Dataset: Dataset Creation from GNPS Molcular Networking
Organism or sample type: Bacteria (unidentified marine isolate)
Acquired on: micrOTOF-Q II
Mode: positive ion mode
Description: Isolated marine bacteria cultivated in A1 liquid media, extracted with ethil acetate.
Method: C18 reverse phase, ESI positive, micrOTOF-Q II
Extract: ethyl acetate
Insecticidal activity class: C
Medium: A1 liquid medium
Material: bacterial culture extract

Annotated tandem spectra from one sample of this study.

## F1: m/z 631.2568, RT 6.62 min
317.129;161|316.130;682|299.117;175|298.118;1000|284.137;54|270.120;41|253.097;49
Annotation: Ion formula C32H35N6O8+; adduct and structure open. (p = 0.98).
Peaks: 298.118: C16H16N3O3+; 284.137: C16H18N3O2+

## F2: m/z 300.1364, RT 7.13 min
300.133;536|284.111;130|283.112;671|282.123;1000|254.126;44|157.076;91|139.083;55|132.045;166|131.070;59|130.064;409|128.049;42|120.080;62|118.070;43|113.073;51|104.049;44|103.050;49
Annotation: Ion C16H18N3O3+, likely [M+H]+ of C16H17N3O3; structure open. (p = 0.97).
Ranked candidates for C16H17N3O3 [M+H]+: O=C1C2CC3(O)c4ccccc4NC3N2C(=O)C2CCCN12 0.48; not listed 0.52
Peaks: 300.133: C16H18N3O3+ precursor; 282.123: C16H16N3O2+ loss of H2O; 254.126: C15H16N3O+ loss of CH2O2; 157.076: C10H9N2+ loss of C6H9NO3; 132.045: C8H6NO+ loss of C8H12N2O2; 130.064: C9H8N+ loss of C7H10N2O3; 128.049: C9H6N+ loss of C7H12N2O3; 120.080: C8H10N+ loss of C8H8N2O3; 104.049: C7H6N+ loss of C9H12N2O3; 103.050: C3H7N2O2+ loss of C13H11NO

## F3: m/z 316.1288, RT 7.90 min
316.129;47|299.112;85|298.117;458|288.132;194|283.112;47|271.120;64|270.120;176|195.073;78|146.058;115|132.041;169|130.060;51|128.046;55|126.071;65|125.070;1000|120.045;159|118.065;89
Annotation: Ion C16H18N3O4+, likely [M+H]+ of C16H17N3O4; structure open. (p = 0.84).
Ranked candidates for C16H17N3O4 [M+H]+: Asperochramide D, O=C1NC(CC2(O)C(=O)Nc3ccccc32)C(=O)N2CCCC12 0.18; Maremycin D2, C=C1NC(=O)C(C(C)C2(O)C(=O)N(C)c3ccccc32)NC1=O 0.16; not listed 0.66
Peaks: 316.129: C16H18N3O4+ precursor; 298.117: C16H16N3O3+ loss of H2O; 288.132: C15H18N3O3+ loss of CO; 270.120: C15H16N3O2+ loss of CH2O2; 146.058: C9H8NO+ loss of C7H10N2O3; 130.060: C4H8N3O2+ loss of C12H10O2; 128.046: C4H6N3O2+ loss of C12H12O2; 125.070: C6H9N2O+ loss of C10H9NO3; 120.045: C7H6NO+ loss of C9H12N2O3; 118.065: C8H8N+ loss of C8H10N2O4

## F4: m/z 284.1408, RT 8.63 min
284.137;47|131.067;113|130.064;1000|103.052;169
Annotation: [M+H]+, C16H17N3O2, c1cccc2[nH]cc(CC3NC(=O)C4CCCN4C3=O)c12, cyclo(L-Trp-L-Pro) [level 2]. Compound class: Carboxylic acids and derivatives.
Peaks: 284.137: C16H18N3O2+ precursor; 130.064: C9H8N+ indolylmethyl (quinolinium); 103.052: C8H7+ loss of C8H11N3O2

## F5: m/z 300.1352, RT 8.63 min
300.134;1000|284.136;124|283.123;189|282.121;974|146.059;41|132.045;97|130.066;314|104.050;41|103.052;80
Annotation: Ion C16H18N3O3+, likely [M+H]+ of C16H17N3O3; structure open. (p = 0.84).
Ranked candidates for C16H17N3O3 [M+H]+: O=C1C2CC3(O)c4ccccc4NC3N2C(=O)C2CCCN12 0.22; O=C1NC(CC23OC2Nc2ccccc23)C(=O)N2CCCC12 (in silico) 0.06; CC12CCC(=O)N1C(Cc1c[nH]c3ccccc13)C(=O)N2O 0.04; not listed 0.68
Peaks: 300.134: C16H18N3O3+ precursor; 282.121: C16H16N3O2+ loss of H2O; 146.059: C9H8NO+ loss of C7H10N2O2; 132.045: C8H6NO+ loss of C8H12N2O2; 130.066: C9H8N+ loss of C7H10N2O3; 104.050: C7H6N+ loss of C9H12N2O3; 103.052: C8H7+ loss of C8H11N3O3

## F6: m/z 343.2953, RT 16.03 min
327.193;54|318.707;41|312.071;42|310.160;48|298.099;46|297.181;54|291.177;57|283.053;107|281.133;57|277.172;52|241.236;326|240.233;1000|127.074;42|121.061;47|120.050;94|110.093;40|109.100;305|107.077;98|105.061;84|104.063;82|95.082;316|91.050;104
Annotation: Ion formula C19H39N2O3+; adduct and structure open. Likely class: Carboxylic acids and derivatives. (p = 0.98).
Peaks: 240.233: C15H30NO+ loss of C4H9NO2; 127.074: C7H11O2+; 121.061: C3H9N2O3+; 109.100: C8H13+; 91.050: C2H7N2O2+

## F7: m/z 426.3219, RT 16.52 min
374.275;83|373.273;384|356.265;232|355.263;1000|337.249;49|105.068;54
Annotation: C24H40O5, [M+NH4]+: cholic acid or an isomer (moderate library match). C1(C(C)CCC(=O)O)CCC2C3C(O)CC4CC(O)CCC4(C)C3CC(O)C12C. (Lipids and lipid-like molecules > Steroids and steroid derivatives).
Peaks: 373.273: C24H37O3+ loss of 2 H2O + NH3; 355.263: C24H35O2+ loss of H9NO3

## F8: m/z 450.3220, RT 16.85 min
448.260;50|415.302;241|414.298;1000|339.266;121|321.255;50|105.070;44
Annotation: Glycoursodeoxycholic acid, CC(CCC(=O)NCC(=O)O)C1CCC2C3C(O)CC4CC(O)CCC4(C)C3CCC12C or a close isomer (C26H43NO5, [M+H]+). Likely class: Steroids and steroid derivatives. (p = 0.97).
Ranked candidates for C26H43NO5 [M+H]+: glycodeoxycholic acid, CC(CCC(=O)NCC(=O)O)C1CCC2C3CCC4CC(O)CCC4(C)C3CC(O)C12C 0.30; Glycoursodeoxycholic acid, CC(CCC(=O)NCC(=O)O)C1CCC2C3C(O)CC4CC(O)CCC4(C)C3CCC12C 0.05; not listed 0.65
Peaks: 414.298: C26H40NO3+ loss of 2 H2O; 339.266: C24H35O+ loss of C2H9NO4; 321.255: C24H33+ loss of C2H11NO5; 105.070: C8H9+

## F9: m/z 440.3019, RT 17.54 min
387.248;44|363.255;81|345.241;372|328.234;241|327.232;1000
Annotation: Ion C24H42NO6+, likely [M+NH4]+ of C24H38O6; structure open. Likely class: Steroids and steroid derivatives. (p = 0.98).
Peaks: 387.248: C24H35O4+ loss of 2 H2O + NH3; 363.255: C22H35O4+ loss of C2H7NO2; 345.241: C22H33O3+ loss of C2H9NO3; 327.232: C22H31O2+ loss of C2H11NO4

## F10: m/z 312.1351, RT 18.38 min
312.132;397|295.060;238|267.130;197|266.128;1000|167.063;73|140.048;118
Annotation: Ion C17H18N3O3+, likely [M+H]+ of C17H17N3O3; structure open. (p = 1.00).
Ranked candidates for C17H17N3O3 [M+H]+: CC(C)C(NC(=O)c1cc2c(cn1)[nH]c1ccccc12)C(=O)O 0.46; not listed 0.54
Peaks: 312.132: C17H18N3O3+ precursor; 266.128: C16H16N3O+ loss of CH2O2; 140.048: C10H6N+ loss of C7H12N2O3

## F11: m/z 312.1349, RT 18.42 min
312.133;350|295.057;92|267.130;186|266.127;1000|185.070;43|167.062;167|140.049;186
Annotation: Ion C17H18N3O3+, likely [M+H]+ of C17H17N3O3; structure open. (p = 1.00).
Ranked candidates for C17H17N3O3 [M+H]+: CC(C)C(NC(=O)c1cc2c(cn1)[nH]c1ccccc12)C(=O)O 0.46; not listed 0.54
Peaks: 312.133: C17H18N3O3+ precursor; 266.127: C16H16N3O+ loss of CH2O2; 185.070: C11H9N2O+ loss of C6H9NO2; 167.062: C11H7N2+ loss of C6H11NO3; 140.049: C10H6N+ loss of C7H12N2O3

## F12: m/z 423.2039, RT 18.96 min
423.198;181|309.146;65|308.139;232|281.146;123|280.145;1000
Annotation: Ion C23H27N4O4+, likely [M+H]+ of C23H26N4O4; structure open. Likely class: Carboxylic acids and derivatives. (p = 0.97).
Ranked candidates for C23H26N4O4 [M+H]+: CCC(C)C(NC(=O)c1cc2c(cn1)[nH]c1ccccc12)C(=O)N1CCCC1C(=O)O 0.18; CC(C)CC(NC(=O)c1cc2c(cn1)[nH]c1ccccc12)C(=O)N1CCCC1C(=O)O 0.15; not listed 0.67
Peaks: 423.198: C23H27N4O4+ precursor; 309.146: C20H21O3+ loss of C3H6N4O; 308.139: C18H18N3O2+ loss of C5H9NO2; 280.145: C17H18N3O+ loss of C6H9NO3

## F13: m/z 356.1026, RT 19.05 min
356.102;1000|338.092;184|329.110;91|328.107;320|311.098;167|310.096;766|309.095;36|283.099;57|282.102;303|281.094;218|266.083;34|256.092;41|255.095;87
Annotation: Ion C21H14N3O3+, likely [M+H]+ of C21H13N3O3; structure open. (p = 0.96).
Ranked candidates for C21H13N3O3 [M+H]+: O=C(O)c1cc2c([nH]c3ccccc32)c(=O)c(-c2c[nH]c3ccccc23)n1 0.33; Pityriacitrin B, O=C(O)c1cc2c([nH]c3ccccc32)c(C(=O)c2c[nH]c3ccccc23)n1 0.04; not listed 0.63
Peaks: 356.102: C21H14N3O3+ precursor; 338.092: C21H12N3O2+ loss of H2O; 328.107: C20H14N3O2+ loss of CO; 310.096: C20H12N3O+ loss of CH2O2; 282.102: C19H12N3+ loss of C2H2O3

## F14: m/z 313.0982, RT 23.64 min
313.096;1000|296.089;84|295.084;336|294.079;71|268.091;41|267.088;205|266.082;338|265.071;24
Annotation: Ion C20H13N2O2+, likely [M+H]+ of C20H12N2O2; structure open. (p = 0.98).
Ranked candidates for C20H12N2O2 [M+H]+: 5,8-dihydroquinolino[4,3-b]acridine-6,13-dione, O=c1c2ccccc2[nH]c2cc3c(=O)[nH]c4ccccc4c3cc12 0.19; 5,12-dihydroquinolino[4,3-j]phenanthridine-6,13-dione, O=c1[nH]c2ccccc2c2cc3c(=O)[nH]c4ccccc4c3cc12 0.13; O=c1[nH]c2ccccc2c2c1c(=O)[nH]c1c3ccccc3ccc12 0.10; Quinacridone, O=c1c2ccccc2[nH]c2cc3c(=O)c4ccccc4[nH]c3cc12 0.07; 5,13-dihydroquinolino[2,3-a]acridine-8,14-dione, O=c1c2ccccc2[nH]c2c1ccc1[nH]c3ccccc3c(=O)c12 0.04; not listed 0.47
Peaks: 313.096: C20H13N2O2+ precursor; 295.084: C20H11N2O+ loss of H2O; 267.088: C19H11N2+ loss of CH2O2

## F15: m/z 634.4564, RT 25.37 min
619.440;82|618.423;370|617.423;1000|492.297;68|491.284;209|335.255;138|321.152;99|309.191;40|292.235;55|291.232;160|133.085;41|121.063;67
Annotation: Ion formula C33H64NO10+; adduct and structure open. (p = 0.91).
Peaks: 617.423: C33H61O10+ loss of NH3; 491.284: C24H43O10+ loss of C9H21N; 335.255: C21H35O3+; 321.152: C14H25O8+; 309.191: C14H29O7+; 291.232: C19H31O2+; 133.085: C6H13O3+; 121.063: C8H9O+

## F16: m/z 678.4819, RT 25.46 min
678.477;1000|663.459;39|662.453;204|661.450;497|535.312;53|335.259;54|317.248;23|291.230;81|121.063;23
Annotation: Ion C35H68NO11+, likely [M+NH4]+ of C35H64O11; structure open. (p = 0.94).
Ranked candidates for C35H64O11 [M+NH4]+: CCCCCCCCCc1ccc(OCCOCCOCCOCCOCCOCCOCCOCCOCCOCCO)cc1 0.49; CC(C)CCCCCCc1ccc(OCCOCCOCCOCCOCCOCCOCCOCCOCCOCCO)cc1 0.04; CCCCCCCCCc1ccccc1OCCOCCOCCOCCOCCOCCOCCOCCOCCOCCO 0.04; CC(C)C(C)CC(C)(C)c1ccc(OCCOCCOCCOCCOCCOCCOCCOCCOCCOCCO)cc1 0.04; CCCCCCC(C)(C)c1ccc(OCCOCCOCCOCCOCCOCCOCCOCCOCCOCCO)cc1 0.04; not listed 0.35
Peaks: 678.477: C35H68NO11+ precursor; 661.450: C35H65O11+ loss of NH3; 535.312: C26H47O11+ loss of C9H21N; 335.259: C21H35O3+; 317.248: C21H33O2+; 291.230: C19H31O2+; 121.063: C8H9O+

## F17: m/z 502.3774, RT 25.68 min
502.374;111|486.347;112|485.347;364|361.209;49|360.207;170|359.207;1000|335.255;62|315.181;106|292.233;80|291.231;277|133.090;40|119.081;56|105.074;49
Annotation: Ion C27H52NO7+, likely [M+NH4]+ of C27H48O7; structure open. (p = 0.93).
Ranked candidates for C27H48O7 [M+NH4]+: CCCCCCC(C)(C)c1ccc(OCCOCCOCCOCCOCCOCCO)cc1 0.16; CCCCCCCCCc1ccc(OCCOCCOCCOCCOCCOCCO)cc1 0.04; not listed 0.80
Peaks: 502.374: C27H52NO7+ precursor; 485.347: C27H49O7+ loss of NH3; 359.207: C18H31O7+ loss of C9H21N; 315.181: C16H27O6+ loss of C11H25NO

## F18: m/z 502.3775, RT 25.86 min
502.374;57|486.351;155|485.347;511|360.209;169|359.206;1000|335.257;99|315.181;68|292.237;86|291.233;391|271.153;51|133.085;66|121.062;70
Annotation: Ion C27H52NO7+, likely [M+NH4]+ of C27H48O7; structure open. (p = 0.95).
Ranked candidates for C27H48O7 [M+NH4]+: CCCCCCC(C)(C)c1ccc(OCCOCCOCCOCCOCCOCCO)cc1 0.16; CCCCCCCCCc1ccc(OCCOCCOCCOCCOCCOCCO)cc1 0.04; not listed 0.80
Peaks: 502.374: C27H52NO7+ precursor; 485.347: C27H49O7+ loss of NH3; 359.206: C18H31O7+ loss of C9H21N; 315.181: C16H27O6+ loss of C11H25NO; 271.153: C14H23O5+

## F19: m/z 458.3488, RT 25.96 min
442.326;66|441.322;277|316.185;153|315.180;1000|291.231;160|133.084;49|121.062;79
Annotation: Ion C25H48NO6+, likely [M+NH4]+ of C25H44O6; structure open. (p = 0.93).
Ranked candidates for C25H44O6 [M+NH4]+: CCCCCCC(C)(C)c1ccc(OCCOCCOCCOCCOCCO)cc1 0.26; CCCCCCCCCc1ccc(OCCOCCOCCOCCOCCO)cc1 0.11; CCCCCC(C)(CC)c1ccc(OCCOCCOCCOCCOCCO)cc1 0.04; not listed 0.59
Peaks: 441.322: C25H45O6+ loss of NH3; 315.180: C16H27O6+ loss of C9H21N; 121.062: C8H9O+

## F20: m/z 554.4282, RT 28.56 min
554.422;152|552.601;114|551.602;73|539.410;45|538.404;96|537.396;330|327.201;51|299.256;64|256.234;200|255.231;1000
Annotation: Ion C28H60NO9+, likely [M+NH4]+ of C28H56O9; structure open. Likely class: Fatty Acyls. (p = 0.96).
Ranked candidates for C28H56O9 [M+NH4]+: CCCCCCCCCCCCCC(=O)OCCOCCOCCOCCOCCOCCOCCO 0.50; not listed 0.50
Peaks: 554.422: C28H60NO9+ precursor; 537.396: C28H57O9+ loss of NH3; 327.201: C14H31O8+; 299.256: C18H35O3+; 255.231: C16H31O2+

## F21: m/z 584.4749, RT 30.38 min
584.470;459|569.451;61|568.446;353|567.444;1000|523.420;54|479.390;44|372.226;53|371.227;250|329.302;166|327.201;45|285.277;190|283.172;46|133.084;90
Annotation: Ion formula C30H66NO9+; adduct and structure open. Likely class: Organooxygen compounds. (p = 0.98).
Peaks: 584.470: C30H66NO9+ precursor; 567.444: C30H63O9+ loss of NH3; 523.420: C28H59O8+ loss of C2H7NO; 479.390: C26H55O7+ loss of C4H11NO2; 371.227: C16H35O9+; 327.201: C14H31O8+; 285.277: C18H37O2+; 283.172: C12H27O7+; 133.084: C6H13O3+

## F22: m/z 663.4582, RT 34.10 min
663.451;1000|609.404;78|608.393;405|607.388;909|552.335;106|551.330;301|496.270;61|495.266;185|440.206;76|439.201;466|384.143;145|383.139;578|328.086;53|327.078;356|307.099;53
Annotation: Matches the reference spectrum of Tris(2,4-di-tert-butylphenyl)phosphate. Formula C42H63O4P, ion [M+H]+, structure CC(C)(C)c1ccc(OP(=O)(Oc2ccc(C(C)(C)C)cc2C(C)(C)C)Oc2ccc(C(C)(C)C)cc2C(C)(C)C)c(C(C)(C)C)c1. Class: Organic phosphoric acids and derivatives.
Peaks: 663.451: C42H64O4P+ precursor; 607.388: C38H56O4P+ loss of C4H8; 551.330: C34H48O4P+ loss of C8H16; 495.266: C30H40O4P+ loss of C12H24; 439.201: C26H32O4P+; 383.139: C22H24O4P+

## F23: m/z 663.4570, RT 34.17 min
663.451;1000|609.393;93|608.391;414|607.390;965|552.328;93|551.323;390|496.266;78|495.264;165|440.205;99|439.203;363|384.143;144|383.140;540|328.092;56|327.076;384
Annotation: [M+H]+, C42H63O4P, CC(C)(C)c1ccc(OP(=O)(Oc2ccc(C(C)(C)C)cc2C(C)(C)C)Oc2ccc(C(C)(C)C)cc2C(C)(C)C)c(C(C)(C)C)c1, Tris(2,4-di-tert-butylphenyl)phosphate [level 2] A positional isomer or stereoisomer could give the same spectrum. Class: Organic acids and derivatives > Organic phosphoric acids and derivatives.
Peaks: 663.451: C42H64O4P+ precursor; 607.390: C38H56O4P+ loss of C4H8; 495.264: C30H40O4P+ loss of C12H24; 439.203: C26H32O4P+; 383.140: C22H24O4P+
